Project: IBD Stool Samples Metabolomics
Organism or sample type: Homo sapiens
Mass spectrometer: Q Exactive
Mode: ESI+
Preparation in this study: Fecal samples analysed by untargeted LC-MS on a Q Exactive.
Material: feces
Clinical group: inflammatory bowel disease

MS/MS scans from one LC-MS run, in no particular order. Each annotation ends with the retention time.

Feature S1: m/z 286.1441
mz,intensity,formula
55.055,9,C4H7+
70.066,8,C4H8N+
72.081,22,C4H10N+
98.060,100,C5H8NO+ loss of C12H12O2
131.050,8,C9H7O+ loss of C8H13NO2
141.070,16,C11H9+ loss of C6H11NO3
150.092,16,C9H12NO+ loss of C8H8O2
169.065,58,C12H9O+ loss of C5H11NO2
173.060,15,C11H9O2+ loss of C6H11NO
187.076,24,C12H11O2+ loss of C5H9NO
197.060,25,C13H9O2+ loss of C4H11NO
215.071,78,C13H11O3+ loss of C4H9N
216.074,11,
286.144,46,precursor
Annotation: Likely formula C17H19NO3 ([M+H]+, ion C17H20NO3+). Estimated probability 0.98. Retention time: 3.67 min.
Candidates for C17H19NO3 [M+H]+, with the chance of each: O=C(C=CC=CC=Cc1ccc(O)c(O)c1)N1CCCC1 (in silico): 17%; not listed: 83%

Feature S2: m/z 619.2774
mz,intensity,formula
140.071,38,C7H10NO2+
148.076,22,C9H10NO+
164.071,72,C9H10NO2+
166.087,27,C9H12NO2+
287.139,34,C16H19N2O3+
297.124,34,C17H17N2O3+
311.139,100,C18H19N2O3+
312.145,34,
313.155,46,C18H21N2O3+
337.119,41,C19H17N2O4+
338.125,19,C16H20NO7+
339.134,61,C19H19N2O4+
452.219,63,C25H30N3O5+ loss of C8H9NO3
460.188,18,C26H26N3O5+ loss of C7H13NO3
Annotation: Likely formula C33H38N4O8 ([M+H]+, ion C33H39N4O8+). Class: Tetrapyrroles and derivatives. Estimated probability 0.95. Retention time: 3.29 min.
Candidates for C33H38N4O8 [M+H]+, with the chance of each: C=CC1=C(C)C(Cc2[nH]c(C3c4[nH]c(CC5NC(=O)C(C)=C5CCO)c(C)c4C(=O)C3C(=O)O)c(CCC(=O)O)c2C)NC1=O (in silico): 17%; not listed: 83%

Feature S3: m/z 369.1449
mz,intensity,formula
123.044,26,C7H7O2+
130.066,8,C9H8N+
132.081,4,C9H10N+
146.060,15,C9H8NO+
159.092,44,C10H11N2+
160.095,4,
187.087,3,C11H11N2O+ loss of C9H10O4
188.071,100,C11H10NO2+ loss of C9H11NO3
189.074,12,
205.098,31,C11H13N2O2+ loss of C9H8O3
206.101,4,
323.139,11,C19H19N2O3+ loss of CH2O2
Annotation: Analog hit: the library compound | O=C(CCc1ccccc1)NC(Cc1c[nH]c2ccccc12)C(=O)O | [M+H]+ | delta +31.9898 | +O2. So [M+H]+ of C20H20N2O5. Reads as two more oxygens. Treat the relationship as a lead only. Retention time: 3.24 min.

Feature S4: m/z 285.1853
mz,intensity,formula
93.070,22,C7H9+ loss of C12H16O2
95.086,20,C7H11+ loss of C12H14O2
105.070,16,C8H9+ loss of C11H16O2
107.086,31,C8H11+ loss of C11H14O2
121.102,16,C9H13+ loss of C10H12O2
131.086,15,C10H11+ loss of C9H14O2
145.102,14,C11H13+ loss of C8H12O2
183.118,21,C14H15+ loss of C5H10O2
191.107,14,C12H15O2+ loss of C7H10
211.149,15,C16H19+ loss of C3H6O2
229.123,21,C15H17O2+ loss of C4H8
239.180,62,C18H23+ loss of CH2O2
240.183,17,
285.185,100,precursor
Annotation: Composition C19H25O2+; not identified further. Estimated probability 1.00. Retention time: 3.13 min.

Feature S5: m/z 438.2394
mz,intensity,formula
72.081,4,C4H10N+
147.044,68,C9H7O2+
148.048,6,
204.102,100,C12H14NO2+
205.106,14,
218.118,9,
275.176,7,C16H23N2O2+ loss of C9H9NO2
292.202,22,C16H26N3O2+ loss of C9H6O2
293.206,4,
438.239,56,precursor
Annotation: Tentative: Dicoumaroyl Spermidine (C25H31N3O4, [M+H]+), O=C(C=Cc1ccc(O)cc1)NCCCCNCCCNC(=O)C=Cc1ccc(O)cc1, or a close isomer. Retention time: 2.78 min.

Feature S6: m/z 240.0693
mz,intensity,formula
81.070,4,C6H9+ loss of C5H5NO3S
89.060,14,
100.112,6,
133.087,3,
180.048,69,C9H10NOS+ loss of C2H4O2
181.051,5,
184.043,3,
212.038,100,C9H10NO3S+ loss of C2H4
213.042,14,
214.034,4,
222.058,8,C11H12NO2S+ loss of H2O
240.069,73,precursor
Annotation: C11H14NO3S+ fits the precursor and fragments; [M+H]+ of C11H13NO3S. Structure not assigned. Retention time: 2.66 min.

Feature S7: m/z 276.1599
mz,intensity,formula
69.070,1,C5H9+
84.081,1,C5H10N+ loss of C11H12O3
86.097,20,C5H12N+ loss of C11H10O3
87.100,1,
112.076,6,C6H10NO+ loss of C10H12O2
123.044,25,C7H7O2+ loss of C9H15NO
124.048,2,
128.107,2,C7H14NO+ loss of C9H8O2
138.092,8,C8H12NO+ loss of C8H10O2
149.060,5,C9H9O2+ loss of C7H13NO
153.115,2,
154.123,5,C9H16NO+ loss of C7H6O2
191.071,1,C11H11O3+ loss of C5H11N
276.160,100,precursor
Annotation: Level 3: related to the [M+H]+ ion of Piperanine, O=C(C=CCCc1ccc2c(c1)OCO2)N1CCCCC1, with -C (-12.0000 Da). Likely C16H21NO3, observed as [M+H]+. The scaffold is a hypothesis. Retention time: 3.54 min.

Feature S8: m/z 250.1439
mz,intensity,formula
57.070,26,C4H9+ loss of C10H11NO3
72.081,13,C4H10N+ loss of C10H10O3
85.065,3,
105.070,5,C8H9+ loss of C6H11NO3
118.086,9,C5H12NO2+ loss of C9H8O
120.081,100,C8H10N+ loss of C6H10O3
121.085,8,
154.041,3,
166.087,60,C9H12NO2+ loss of C5H8O
167.090,7,
204.139,5,C13H18NO+ loss of CH2O2
250.145,4,precursor
Annotation: Composition C14H20NO3+; not identified further. Class: Carboxylic acids and derivatives. Estimated probability 1.00. Retention time: 3.61 min.

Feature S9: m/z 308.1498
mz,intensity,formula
81.034,7,C5H5O+
85.065,7,C5H9O+
96.044,12,C5H6NO+
100.076,94,C5H10NO+
114.066,21,
123.044,100,C7H7O2+ loss of C9H15NO3
124.076,22,C7H10NO+ loss of C9H12O4
149.060,7,C9H9O2+ loss of C7H13NO3
164.071,21,C9H10NO2+ loss of C7H12O3
166.087,7,C9H12NO2+ loss of C7H10O3
191.071,38,C11H11O3+ loss of C5H11NO2
245.081,12,C14H13O4+ loss of C2H9NO
273.077,7,
292.166,67,
Annotation: Composition C16H22NO5+; not identified further. Estimated probability 0.98. Retention time: 2.91 min.

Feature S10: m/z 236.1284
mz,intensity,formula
87.044,3,
120.081,100,C8H10N+ loss of C5H8O3
121.084,8,
176.108,13,C11H14NO+ loss of C2H4O2
180.102,32,C10H14NO2+ loss of C3H4O
181.106,6,
236.128,5,precursor
Annotation: Likely formula C13H17NO3 ([M+H]+, ion C13H18NO3+). Class: Carboxylic acids and derivatives. Estimated probability 0.96. Retention time: 3.49 min.
Candidates for C13H17NO3 [M+H]+, with the chance of each: methyl (2S)-3-phenyl-2-(propanoylamino)propanoate, CCC(=O)NC(Cc1ccccc1)C(=O)OC: 10%; not listed: 90%

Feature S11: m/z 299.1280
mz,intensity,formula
86.097,9,
87.044,8,C4H7O2+
89.060,30,
123.044,100,C7H7O2+ loss of C11H12O2
133.066,18,C9H9O+ loss of C9H10O3
133.086,13,
134.097,8,
149.060,20,C9H9O2+ loss of C9H10O2
163.076,14,C10H11O2+ loss of C8H8O2
177.113,8,
189.091,9,C12H13O2+ loss of C6H6O2
233.745,9,
283.119,8,
283.176,16,
Annotation: Composition C18H19O4+; not identified further. Estimated probability 0.96. Retention time: 2.72 min.

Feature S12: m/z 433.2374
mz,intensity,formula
60.081,17,C3H10N+
81.070,6,C6H9+
85.029,100,C4H5O2+
86.032,7,
86.097,7,C5H12N+
109.101,6,C8H13+
122.027,7,C3H8NO2S+
123.117,10,C9H15+
130.087,24,C6H12NO2+
144.102,20,C7H14NO2+
151.112,12,C10H15O+
169.123,11,C10H17O2+
253.143,33,C14H21O4+ loss of C6H16N2O2S
433.237,74,precursor
Annotation: Likely formula C20H36N2O6S ([M+H]+, ion C20H37N2O6S+). Estimated probability 0.92. Retention time: 2.79 min.
Candidates for C20H36N2O6S [M+H]+, with the chance of each: CCCCCC=CC(CC(=O)OC(CC(=O)[O-])C[N+](C)(C)C)SCC(N)C(=O)O (in silico): 14%; CCCCCC=CC(CC(=O)OC(CCC(=O)[O-])[N+](C)(C)C)SCC(N)C(=O)O (in silico): 3%; not listed: 83%

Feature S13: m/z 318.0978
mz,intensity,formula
70.066,11,C4H8N+
86.097,9,
123.044,60,C7H7O2+ loss of C9H9NO4
124.076,8,C7H10NO+ loss of C9H6O5
136.040,100,C7H6NO2+ loss of C9H10O4
137.043,9,
154.050,51,C7H8NO3+ loss of C9H8O3
159.092,10,
165.055,15,C9H9O3+ loss of C7H7NO3
196.098,7,
207.919,6,
231.140,6,
293.050,5,
301.155,15,
Annotation: Likely formula C16H15NO6 ([M+H]+, ion C16H16NO6+). Estimated probability 0.98. Retention time: 2.87 min.

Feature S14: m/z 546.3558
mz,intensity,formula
91.888,9,
91.890,8,
110.071,67,C5H8N3+
149.092,6,C5H13N2O3+
156.077,100,C6H10N3O2+
171.118,6,C13H15+
270.894,6,
335.799,7,
337.254,7,C24H33O+
340.832,7,
355.325,7,
451.058,7,
485.514,6,
546.354,18,precursor
Annotation: Likely formula C30H47N3O6 ([M+H]+, ion C30H48N3O6+). Estimated probability 0.93. Retention time: 3.47 min.
Candidates for C30H47N3O6 [M+H]+, with the chance of each: His-CA, CC(CCC(=O)NC(Cc1cnc[nH]1)C(=O)O)C1CCC2C3C(O)CC4CC(O)CCC4(C)C3CC(O)C12C: 14%; His-bMCA, CC(CCC(=O)NC(Cc1cnc[nH]1)C(=O)O)C1CCC2C3C(O)C(O)C4CC(O)CCC4(C)C3CCC12C (in silico): 8%; not listed: 78%

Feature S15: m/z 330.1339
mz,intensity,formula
120.081,100,C8H10N+
121.084,9,
123.044,33,C7H7O2+
166.087,63,C9H12NO2+ loss of C9H8O3
167.090,7,
Annotation: Likely formula C18H19NO5 ([M+H]+, ion C18H20NO5+). Estimated probability 0.99. Retention time: 3.17 min.
Candidates for C18H19NO5 [M+H]+, with the chance of each: O=C(CCc1ccc(O)c(O)c1)NC(Cc1ccccc1)C(=O)O (in silico): 19%; not listed: 81%

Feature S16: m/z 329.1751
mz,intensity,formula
105.070,5,C8H9+
107.086,4,C8H11+
123.044,4,C7H7O2+
137.060,6,C8H9O2+ loss of C12H16O2
145.101,4,C11H13+ loss of C9H12O4
147.044,45,C9H7O2+ loss of C11H18O2
161.060,4,C10H9O2+ loss of C10H16O2
213.091,17,C14H13O2+ loss of C6H12O2
233.096,4,C17H13O+ loss of C3H12O3
275.143,4,C20H19O+ loss of 3 H2O
293.154,23,C20H21O2+ loss of 2 H2O
294.157,6,
311.164,11,C20H23O3+ loss of H2O
329.175,100,precursor
Annotation: Composition C20H25O4+; not identified further. Estimated probability 0.99. Retention time: 2.96 min.

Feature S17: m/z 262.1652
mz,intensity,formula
72.081,11,
109.101,9,C8H13+ loss of C4H11NO5
111.044,29,C6H7O2+ loss of C6H17NO3
123.044,11,C7H7O2+ loss of C5H17NO3
145.102,9,C11H13+ loss of CH11NO5
153.128,11,C10H17O+ loss of C2H7NO4
163.112,36,C11H15O+ loss of CH9NO4
181.122,52,C11H17O2+ loss of CH7NO3
191.107,50,C12H15O2+ loss of H9NO3
209.118,21,C12H17O3+ loss of 2 H2O + NH3
216.102,56,
217.106,10,
227.128,100,C12H19O4+ loss of H2O + NH3
228.132,13,
Annotation: Likely formula C12H20O5 ([M+NH4]+, ion C12H24NO5+). Estimated probability 0.95. Retention time: 3.24 min.
Candidates for C12H20O5 [M+NH4]+, with the chance of each: 4-Oxododecanedioic acid, O=C(O)CCCCCCCC(=O)CCC(=O)O: 30%; 6-Oxododecanedioic acid, O=C(O)CCCCCC(=O)CCCCC(=O)O: 4%; not listed: 66%

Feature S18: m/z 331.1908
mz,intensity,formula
91.889,5,
93.070,4,C7H9+
131.086,6,C10H11+
137.060,8,C8H9O2+ loss of C12H18O2
145.102,4,C11H13+ loss of C9H14O4
147.045,39,C9H7O2+ loss of C11H20O2
161.060,9,C10H9O2+ loss of C10H18O2
215.071,4,C13H11O3+ loss of C7H16O
225.128,4,C16H17O+ loss of C4H10O3
235.111,4,C17H15O+ loss of C3H12O3
277.159,6,C20H21O+ loss of 3 H2O
295.170,10,C20H23O2+ loss of 2 H2O
313.181,4,C20H25O3+ loss of H2O
331.191,100,precursor
Annotation: Composition C20H27O4+; not identified further. Estimated probability 0.99. Retention time: 3.49 min.

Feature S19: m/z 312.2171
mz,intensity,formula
60.081,9,C3H10N+
67.055,11,C5H7+
81.070,12,C6H9+
85.029,100,C4H5O2+
91.888,6,
123.117,55,C9H15+ loss of C8H15NO4
124.121,5,
169.122,7,C10H17O2+ loss of C7H13NO2
189.055,6,
222.239,5,
228.777,5,
253.144,20,C14H21O4+ loss of C3H9N
254.147,6,
312.217,95,precursor
Annotation: [M+H]+ of CAR 10:2, C17H29NO4 (rule-based lipid annotation). Retention time: 3.27 min.

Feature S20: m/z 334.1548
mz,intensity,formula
130.066,100,C9H8N+ indolylmethyl (quinolinium)
131.069,10,
144.081,22,C10H10N+ loss of C10H10N2O2
188.071,14,C11H10NO2+ loss of C9H10N2
205.098,8,C11H13N2O2+ loss of C9H7N
217.097,8,C12H13N2O2+ loss of C8H7N
Annotation: [M+H]+ of C20H19N3O2; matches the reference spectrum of O=C(O)C(Cc1c[nH]c2ccccc12)NCc1c[nH]c2ccccc12. Retention time: 3.17 min.

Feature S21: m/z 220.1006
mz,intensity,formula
56.050,26,C3H6N+ loss of C6H12O3S
71.049,11,C4H7O+ loss of C5H11NO2S
72.081,12,
90.977,32,
104.053,90,C4H10NS+ loss of C5H8O3
105.070,6,
122.097,6,
126.092,9,C7H12NO+ loss of C2H6O2S
133.032,36,C5H9O2S+ loss of C4H9NO
150.059,100,C5H12NO2S+ loss of C4H6O
151.062,8,
172.097,38,C8H14NO3+ loss of CH4S
174.096,7,C8H16NOS+ loss of CH2O2
220.097,8,
Annotation: [M+H]+, C9H17NO3S, CCCC(=O)NC(CCSC)C(=O)O, Met-C4:0 [level 2]. Retention time: 2.66 min.

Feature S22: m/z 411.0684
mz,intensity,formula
56.050,19,C3H6N+
61.011,44,C2H5S+
84.045,10,C4H6NO+
104.053,27,C4H10NS+
130.050,14,C5H8NO3+
149.006,98,C8H5OS+
190.033,24,C10H8NOS+
192.996,18,C9H5O3S+
234.022,100,C11H8NO3S+ loss of C6H11NO3S
262.017,9,C12H8NO4S+ loss of C5H11NO2S
317.059,19,C15H13N2O4S+ loss of C2H6O2S
363.066,13,C16H15N2O6S+ loss of CH4S
365.063,84,C16H17N2O4S2+ loss of CH2O2
411.068,18,precursor
Annotation: Likely formula C17H18N2O6S2 ([M+H]+, ion C17H19N2O6S2+). Class: Carboxylic acids and derivatives. Estimated probability 0.97. Retention time: 3.66 min.

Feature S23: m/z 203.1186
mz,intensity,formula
86.097,18,
132.102,4,
144.081,100,C10H10N+ loss of C2H5NO
145.085,14,
Annotation: Likely formula C12H14N2O ([M+H]+, ion C12H15N2O+). Estimated probability 0.97. Retention time: 3.11 min.
Candidates for C12H14N2O [M+H]+, with the chance of each: N-Acetyltryptamine, CC(=O)NCCc1c[nH]c2ccccc12: 19%; not listed: 81%

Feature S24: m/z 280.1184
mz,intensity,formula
55.055,4,C4H7+
72.081,100,C4H10N+
86.097,20,C5H12N+ loss of C9H6O5
118.086,74,C5H12NO2+ loss of C9H6O3
120.081,22,C8H10N+ loss of C6H8O5
123.044,92,C7H7O2+ loss of C7H11NO3
137.060,5,C8H9O2+ loss of C6H9NO3
144.066,12,C6H10NO3+ loss of C8H8O2
149.060,5,C9H9O2+ loss of C5H9NO3
165.055,7,C9H9O3+ loss of C5H9NO2
191.071,22,C11H11O3+ loss of C3H7NO2
236.128,14,C13H18NO3+ loss of CO2
262.108,6,C14H16NO4+ loss of H2O
280.118,4,precursor
Annotation: Likely formula C14H17NO5 ([M+H]+, ion C14H18NO5+). Estimated probability 0.82. Retention time: 2.62 min.

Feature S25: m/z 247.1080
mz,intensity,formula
124.087,8,
130.066,32,C9H8N+ indolylmethyl (quinolinium)
132.081,9,C9H10N+ loss of C4H5NO3
146.060,20,C9H8NO+ loss of C4H7NO2
159.092,90,C10H11N2+ tryptophan immonium
160.095,10,
170.060,13,C11H8NO+ loss of C2H7NO2
187.087,14,C11H11N2O+ loss of C2H4O2
188.071,100,C11H10NO2+ loss of C2H5NO
189.074,12,
201.103,70,C12H13N2O+ loss of CH2O2
202.106,8,
205.097,19,C11H13N2O2+ loss of C2H2O
229.098,6,C13H13N2O2+ loss of H2O
Annotation: [M+H]+, C13H14N2O3, CC(=O)NC(Cc1c[nH]c2ccccc12)C(=O)O, N-Acetyltryptophan [level 2]. Retention time: 2.84 min.

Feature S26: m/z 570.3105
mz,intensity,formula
70.065,58,C4H8N+
121.065,38,C8H9O+
161.096,26,C11H13O+
161.133,86,C12H17+
255.211,92,C19H27+
353.179,64,C19H29O4S+
394.311,36,C27H40NO+ loss of C2H8O7S
412.321,100,C27H42NO2+ loss of C2H6O6S
413.325,38,
430.331,55,C27H44NO3+ loss of C2H4O5S
463.252,27,C26H39O5S+ loss of C3H9NO3
510.290,73,C27H44NO6S+ loss of C2H4O2
511.293,29,
570.311,38,precursor
Annotation: Likely formula C29H47NO8S ([M+H]+, ion C29H48NO8S+). Class: Steroids and steroid derivatives. Estimated probability 0.93. Retention time: 3.48 min.

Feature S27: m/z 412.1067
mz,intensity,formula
165.055,100,C9H9O3+
166.058,9,
167.016,6,C8H7O2S+
195.012,12,C9H7O3S+
196.020,5,
197.027,9,C9H9O3S+
213.022,3,
359.059,11,C18H15O6S+ loss of 2 H2O + NH3
377.069,7,C18H17O7S+ loss of H2O + NH3
Annotation: Likely formula C18H18O8S ([M+NH4]+, ion C18H22NO8S+). Estimated probability 0.93. Retention time: 2.86 min.

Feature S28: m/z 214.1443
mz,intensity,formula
69.070,14,C5H9+ loss of C6H11NO3
72.081,20,C4H10N+ loss of C7H10O3
83.049,9,C5H7O+ loss of C6H13NO2
83.086,13,C6H11+ loss of C5H9NO3
88.076,24,C4H10NO+ loss of C7H10O2
95.086,16,C7H11+ loss of C4H9NO3
100.112,32,C6H14N+ loss of C5H6O3
112.112,100,C7H14N+ loss of C4H6O3
135.117,12,C10H15+ loss of CH5NO3
152.144,10,C10H18N+ loss of CH2O3
158.118,39,C8H16NO2+ loss of C3H4O
168.139,79,C10H18NO+ loss of CH2O2
169.142,13,
198.150,48,
Annotation: Likely formula C11H19NO3 ([M+H]+, ion C11H20NO3+). Estimated probability 0.91. Retention time: 3.23 min.
Candidates for C11H19NO3 [M+H]+, with the chance of each: 4-methyl-1-(propanoylamino)cyclohexane-1-carboxylic acid, CCC(=O)NC1(C(=O)O)CCC(C)CC1: 7%; 1-(propanoylamino)cycloheptane-1-carboxylic acid, CCC(=O)NC1(C(=O)O)CCCCCC1: 6%; not listed: 87%

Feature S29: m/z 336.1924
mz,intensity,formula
73.029,3,
80.055,3,
86.097,45,C5H12N+
89.060,13,
120.081,35,C8H10N+
121.084,4,
133.086,11,
143.118,100,C7H15N2O+ loss of C10H11NO3
144.122,4,
166.087,37,C9H12NO2+ loss of C8H14N2O2
171.113,20,C8H15N2O2+ loss of C9H11NO2
Annotation: Likely formula C17H25N3O4 ([M+H]+, ion C17H26N3O4+). Estimated probability 0.97. Retention time: 2.82 min.
Candidates for C17H25N3O4 [M+H]+, with the chance of each: Gly-Leu-Phe, CC(C)CC(NC(=O)CN)C(=O)NC(Cc1ccccc1)C(=O)O: 20%; Leu-Gly-Phe, CC(C)CC(N)C(=O)NCC(=O)NC(Cc1ccccc1)C(=O)O: 5%; Val-Ala-Phe, CC(NC(=O)C(N)C(C)C)C(=O)NC(Cc1ccccc1)C(=O)O: 4%; not listed: 71%

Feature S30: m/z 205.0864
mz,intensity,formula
129.070,28,C10H9+ loss of C2H4O3
131.086,22,C10H11+ loss of C2H2O3
141.070,27,C11H9+ loss of CH2O2 + H2O
147.081,9,C10H11O+ loss of C2H2O2
157.065,70,C11H9O+ loss of CH4O2
158.068,9,
159.081,31,C11H11O+ loss of CH2O2
161.060,10,C10H9O2+ loss of C2H4O
169.065,27,C12H9O+ loss of 2 H2O
175.076,100,C11H11O2+ loss of CH2O
176.079,11,
177.091,12,C11H13O2+ loss of CO
187.076,46,C12H11O2+ loss of H2O
205.086,94,precursor
Annotation: Composition C12H13O3+; not identified further. Estimated probability 1.00. Retention time: 2.61 min.
